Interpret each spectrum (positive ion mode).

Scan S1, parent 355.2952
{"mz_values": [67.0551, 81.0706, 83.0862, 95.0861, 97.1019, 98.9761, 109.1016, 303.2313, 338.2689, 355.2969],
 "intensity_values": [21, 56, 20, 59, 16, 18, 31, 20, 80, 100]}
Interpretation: Ion formula C20H39N2O3+; adduct and structure open. Confidence 0.99. Energy setting: 27.5.
Fragment ions: m/z 355.2969 C20H39N2O3+ (precursor) | m/z 338.2689 C20H36NO3+ | m/z 109.1016 C8H13+ | m/z 97.1019 C7H13+ | m/z 95.0861 C7H11+ | m/z 83.0862 C6H11+ | m/z 81.0706 C6H9+ | m/z 67.0551 C5H7+

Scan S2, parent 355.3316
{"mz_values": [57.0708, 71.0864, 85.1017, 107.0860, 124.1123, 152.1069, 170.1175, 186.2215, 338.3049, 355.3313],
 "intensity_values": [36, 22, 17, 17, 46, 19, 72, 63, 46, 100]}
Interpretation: C21H43N2O2+; most likely C21H42N2O2 as [M+H]+. No structure assigned. Confidence 0.98. Energy setting: 27.5.
Ranked candidates for C21H42N2O2 [M+H]+: N'-dodecylnonanediamide, CCCCCCCCCCCCNC(=O)CCCCCCCC(N)=O: 50% | none of these: 50%
Fragment ions: m/z 355.3313 C21H43N2O2+ (precursor) | m/z 338.3049 C21H40NO2+ | m/z 186.2215 C12H28N+ | m/z 170.1175 C9H16NO2+ | m/z 152.1069 C9H14NO+ | m/z 124.1123 C8H14N+ | m/z 107.0860 C8H11+ | m/z 85.1017 C6H13+ | m/z 71.0864 C5H11+ | m/z 57.0708 C4H9+

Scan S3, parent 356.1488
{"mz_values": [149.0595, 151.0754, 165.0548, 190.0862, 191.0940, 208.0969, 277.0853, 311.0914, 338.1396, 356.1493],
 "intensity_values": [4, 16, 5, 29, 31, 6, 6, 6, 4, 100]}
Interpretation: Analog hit: Hydroprotopine | C[N+]12CCc3cc4c(cc3C1(O)Cc1ccc3c(c1C2)OCO3)OCO4 | [M]+ | delta +2.0157 | +H2. Ion formula C20H22NO5+. Likely change: two more hydrogens (a reduced form). Energy setting: 27.5.
Fragment ions: m/z 356.1493 C20H22NO5+ (precursor) | m/z 338.1396 C20H20NO4+ | m/z 311.0914 C18H15O5+ | m/z 208.0969 C11H14NO3+ | m/z 191.0940 C11H13NO2+• | m/z 190.0862 C11H12NO2+ | m/z 165.0548 C9H9O3+ | m/z 151.0754 C9H11O2+ | m/z 149.0595 C9H9O2+

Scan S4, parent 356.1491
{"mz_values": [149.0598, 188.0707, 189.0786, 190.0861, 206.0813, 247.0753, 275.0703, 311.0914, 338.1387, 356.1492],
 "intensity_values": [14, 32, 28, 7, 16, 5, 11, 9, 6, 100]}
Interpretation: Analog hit: Hydroprotopine | C[N+]12CCc3cc4c(cc3C1(O)Cc1ccc3c(c1C2)OCO3)OCO4 | [M]+ | delta +2.0157 | +H2. Ion formula C20H22NO5+. Probably two more hydrogens (a reduced form); the site is not known. Treat the relationship as a lead only. Energy setting: 27.5.
Fragment ions: m/z 356.1492 C20H22NO5+ (precursor) | m/z 338.1387 C20H20NO4+ | m/z 311.0914 C18H15O5+ | m/z 275.0703 C18H11O3+ | m/z 247.0753 C17H11O2+ | m/z 206.0813 C11H12NO3+ | m/z 190.0861 C11H12NO2+ | m/z 189.0786 C11H11NO2+• | m/z 188.0707 C11H10NO2+ | m/z 149.0598 C9H9O2+

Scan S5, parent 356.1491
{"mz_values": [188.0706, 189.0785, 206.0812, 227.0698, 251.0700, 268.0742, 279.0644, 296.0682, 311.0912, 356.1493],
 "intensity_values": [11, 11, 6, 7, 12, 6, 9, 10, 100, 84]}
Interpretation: C20H22NO5+; most likely C20H21NO5 as [M+H]+. No structure assigned. Confidence 0.91. Energy setting: 27.5.
Ranked candidates for C20H21NO5 [M+H]+: COC1=CC(=O)c2ccc3c(CCN(C)C)cc(OC)c(O)c3c2C1=O (in silico): 16% | none of these: 84%
Fragment ions: m/z 356.1493 C20H22NO5+ (precursor) | m/z 311.0912 C18H15O5+ | m/z 296.0682 C17H12O5+• | m/z 251.0700 C16H11O3+ | m/z 227.0698 C14H11O3+ | m/z 206.0812 C11H12NO3+ | m/z 189.0785 C11H11NO2+• | m/z 188.0706 C11H10NO2+

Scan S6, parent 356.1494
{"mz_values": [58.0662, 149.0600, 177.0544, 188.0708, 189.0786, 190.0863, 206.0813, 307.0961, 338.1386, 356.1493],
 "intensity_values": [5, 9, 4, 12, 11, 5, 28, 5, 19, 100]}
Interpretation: C20H22NO5+; most likely C20H21NO5 as [M+H]+. No structure assigned. Confidence 0.97. Energy setting: 27.5.
Fragment ions: m/z 356.1493 C20H22NO5+ (precursor) | m/z 338.1386 C20H20NO4+ | m/z 307.0961 C19H15O4+ | m/z 206.0813 C11H12NO3+ | m/z 190.0863 C11H12NO2+ | m/z 189.0786 C11H11NO2+• | m/z 188.0708 C11H10NO2+ | m/z 177.0544 C10H9O3+ | m/z 149.0600 C9H9O2+ | m/z 58.0662 C3H8N+

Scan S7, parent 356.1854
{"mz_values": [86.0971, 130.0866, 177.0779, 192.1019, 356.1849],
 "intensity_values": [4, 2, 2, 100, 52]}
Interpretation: Ion formula C21H26NO4+; adduct and structure open. Confidence 1.00. Energy setting: 27.5.
Fragment ions: m/z 356.1849 C21H26NO4+ (precursor) | m/z 192.1019 C11H14NO2+

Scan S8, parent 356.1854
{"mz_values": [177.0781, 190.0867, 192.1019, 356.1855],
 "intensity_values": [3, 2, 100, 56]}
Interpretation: Ion formula C21H26NO4+; adduct and structure open. Confidence 1.00. Energy setting: 27.5.
Fragment ions: m/z 356.1855 C21H26NO4+ (precursor) | m/z 192.1019 C11H14NO2+

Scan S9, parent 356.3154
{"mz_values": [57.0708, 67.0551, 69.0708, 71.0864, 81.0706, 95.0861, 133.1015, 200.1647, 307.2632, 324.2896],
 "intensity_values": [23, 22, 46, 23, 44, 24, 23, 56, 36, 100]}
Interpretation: Ion formula C21H42NO3+; adduct and structure open. Confidence 0.99. Energy setting: 27.5.
Fragment ions: m/z 324.2896 C20H38NO2+ | m/z 307.2632 C20H35O2+ | m/z 200.1647 C11H22NO2+ | m/z 133.1015 C10H13+ | m/z 95.0861 C7H11+ | m/z 81.0706 C6H9+ | m/z 71.0864 C5H11+ | m/z 69.0708 C5H9+ | m/z 67.0551 C5H7+ | m/z 57.0708 C4H9+

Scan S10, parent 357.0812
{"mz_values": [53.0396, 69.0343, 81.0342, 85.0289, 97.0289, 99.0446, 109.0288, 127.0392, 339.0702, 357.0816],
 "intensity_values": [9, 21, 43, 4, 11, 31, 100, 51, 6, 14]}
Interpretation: Ion formula C15H17O10+; adduct and structure open. Confidence 0.95. Energy setting: 27.5.
Fragment ions: m/z 357.0816 C15H17O10+ (precursor) | m/z 127.0392 C6H7O3+ | m/z 109.0288 C6H5O2+ | m/z 99.0446 C5H7O2+ | m/z 97.0289 C5H5O2+ | m/z 85.0289 C4H5O2+ | m/z 81.0342 C5H5O+ | m/z 69.0343 C4H5O+ | m/z 53.0396 C4H5+

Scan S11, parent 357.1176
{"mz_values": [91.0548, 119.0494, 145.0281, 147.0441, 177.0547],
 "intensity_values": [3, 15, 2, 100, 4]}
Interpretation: C16H21O9+; most likely C16H20O9 as [M+H]+. No structure assigned. Confidence 0.85. Energy setting: 27.5.
Ranked candidates for C16H20O9 [M+H]+: COC1(O)C(O)C(O)C(O)C(O)C1OC(=O)C=Cc1ccc(O)cc1: 13% | none of these: 87%
Fragment ions: m/z 177.0547 C10H9O3+ | m/z 147.0441 C9H7O2+ | m/z 119.0494 C8H7O+

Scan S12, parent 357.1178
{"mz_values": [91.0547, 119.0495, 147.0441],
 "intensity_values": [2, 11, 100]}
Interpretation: C16H21O9+; most likely C16H20O9 as [M+H]+. No structure assigned. Confidence 0.85. Energy setting: 27.5.
Ranked candidates for C16H20O9 [M+H]+: COC1(O)C(O)C(O)C(O)C(O)C1OC(=O)C=Cc1ccc(O)cc1: 13% | none of these: 87%
Fragment ions: m/z 147.0441 C9H7O2+ | m/z 119.0495 C8H7O+

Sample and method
Organism listed for the study: Astragalus membranaceus
Instrument: Q Exactive
Dataset: Reference metabolome of Astragalus membranaceus, several tissues, redundant spectra removed
